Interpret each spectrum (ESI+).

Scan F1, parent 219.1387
strong (>30%): 135.0808 [C9H11O+ (C5H8O lost)] 219.1382 [C14H19O2+ (precursor)]
medium (5-30%): 98.9760 107.0494 [C7H7O+] 121.0649 [C8H9O+ (C6H10O lost)] 147.0814 [C10H11O+ (C4H8O lost)] 149.0603 [C9H9O2+ (C5H10 lost)] 149.0989 173.0955 [C12H13O+ (C2H6O lost)] 201.1269 [C14H17O+ (H2O lost)]
-> Ion formula C14H19O2+; adduct and structure open. Confidence 0.99. Retention time: 0.7 min.

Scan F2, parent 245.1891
strong (>30%): 245.1897 [C17H25O+ (precursor)]
medium (5-30%): 107.0489 [C7H7O+] 123.1163 [C9H15+] 133.0663 135.0805 [C9H11O+] 147.0825 149.0966 [C10H13O+ (C7H12 lost)] 161.0954 [C11H13O+ (C6H12 lost)] 175.1129 [C12H15O+ (C5H10 lost)] 203.1430 [C14H19O+ (C3H6 lost)]
-> Ion formula C17H25O+; adduct and structure open. Confidence 0.98. Retention time: 1.4 min.

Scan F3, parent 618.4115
strong (>30%): 618.4105 [C32H61NO8P+ (precursor)]
medium (5-30%): 229.1430 [C12H21O4+] 256.2995 [C17H38N+] 339.2874 [C21H39O3+] 390.2799 477.3956 [C30H53O4+] 600.4038 [C32H59NO7P+ (H2O lost)]
weak (<5%): 155.1049 280.1251 577.2375
-> phosphatidylethanolamine; PE 27:2; C32H60NO8P; [M+H]+. Retention time: 2.9 min.

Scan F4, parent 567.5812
strong (>30%): 270.3135 [C18H40N+] 284.2940 [C18H38NO+] 298.3105 [C19H40NO+]
medium (5-30%): 413.2604
weak (<5%): 89.0587 177.1345 256.3040 284.3331 507.2540
-> Tentative composition C36H75N2O2+. Confidence 0.69. Retention time: 3.5 min.

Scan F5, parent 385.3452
strong (>30%): 367.3340 [C27H43+ (H2O lost)] 385.3430 [C27H45O+ (precursor)]
medium (5-30%): 59.0625 88.1130 327.3372 340.3602 368.3889
weak (<5%): 147.1193 161.1348 368.3458
-> Ion formula C27H45O+; adduct and structure open. Confidence 0.99. Retention time: 3.8 min.
Possible structures for C27H44O [M+H]+ (probability): 6% Vitamin D3, C=C1CCC(O)CC1=CC=C1CCCC2(C)C1CCC2C(C)CCCC(C)C; 4% 9,10-seco-5(10),6,7-cholestatrien-3-ol, CC1=C(C=C=C2CCCC3(C)C2CCC3C(C)CCCC(C)C)CC(O)CC1; 90% none of these

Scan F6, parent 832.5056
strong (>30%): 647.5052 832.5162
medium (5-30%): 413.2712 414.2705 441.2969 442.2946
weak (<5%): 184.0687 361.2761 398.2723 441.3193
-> Fragments are those of a phosphatidylserine. Mass fits PS 40:8, C46H74NO10P, as [M+H]+. Retention time: 4.9 min.

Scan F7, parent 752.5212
strong (>30%): 611.5059 [C40H67O4+] 752.5261 [C42H75NO8P+ (precursor)]
medium (5-30%): 325.2760
weak (<5%): 183.0397 184.0744 325.2615 469.2660 718.5840 734.5974 750.1339
-> Ion formula C42H75NO8P+; adduct and structure open. Likely class: Glycerophospholipids. Confidence 1.00. Retention time: 6.2 min.

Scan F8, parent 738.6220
strong (>30%): 738.6220 [C44H84NO7+ (precursor)]
medium (5-30%): 264.2687 [C18H34N+] 558.5580 [C38H72NO+]
weak (<5%): 252.2689 [C17H34N+] 282.2780 [C18H36NO+] 312.3261 546.5609 [C37H72NO+] 560.5723 [C38H74NO+] 576.5709 [C38H74NO2+] 736.2634
-> Ion formula C44H84NO7+; adduct and structure open. Likely class: Sphingolipids. Confidence 0.98. Retention time: 7.4 min.

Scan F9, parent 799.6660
strong (>30%): 184.0737 [C5H15NO4P+] 799.6642 [C46H92N2O6P+ (precursor)]
medium (5-30%): 781.6416
weak (<5%): 125.0006 262.2529 601.5753 619.5833 [C44H75O+] 764.6338 [C46H87NO5P+ (H2O + NH3 lost)] 782.6416 [C46H89NO6P+ (NH3 lost)] 797.1127
-> [M+H]+ of SM 41:2;O2, C46H91N2O6P (rule-based lipid annotation). Retention time: 7.5 min.

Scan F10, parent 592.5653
strong (>30%): 262.2520 [C18H32N+] 574.5544 [C38H72NO2+ (H2O lost)] 592.5681 [C38H74NO3+ (precursor)]
medium (5-30%): 280.2637 [C18H34NO+] 556.5491
weak (<5%): 250.2508 252.2684 264.2661 290.2865 544.5451
-> Ion formula C38H74NO3+; adduct and structure open. Confidence 1.00. Retention time: 7.6 min.

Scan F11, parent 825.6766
strong (>30%): 184.0734 [C5H15NO4P+] 684.5963 813.6757
medium (5-30%): 683.5834 790.6539 795.6493 807.6659 808.6930 814.6810
weak (<5%): 628.5572
-> [M+H]+ of SM 43:3;O2, C48H93N2O6P. Confidence 0.91. Retention time: 7.7 min.

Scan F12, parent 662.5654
strong (>30%): 339.2883 [C21H39O3+] 363.2908 [C23H39O3+] 627.5327 [C41H71O4+ (H2O + NH3 lost)] 645.5464 [C41H73O5+ (NH3 lost)] 662.5693 [C41H76NO5+ (precursor)]
medium (5-30%): 289.2499 365.3016 644.6021
weak (<5%): 271.2378 626.5975
-> C41H76NO5+; most likely C41H72O5 as [M+NH4]+. No structure assigned. Likely class: Glycerolipids. Confidence 0.97. Retention time: 7.8 min.

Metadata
Source: Mus musculus
Time: 16 weeks of age
Strain: C57BL/6
Treatment: control diet
Material: dorsal root ganglia
Dataset: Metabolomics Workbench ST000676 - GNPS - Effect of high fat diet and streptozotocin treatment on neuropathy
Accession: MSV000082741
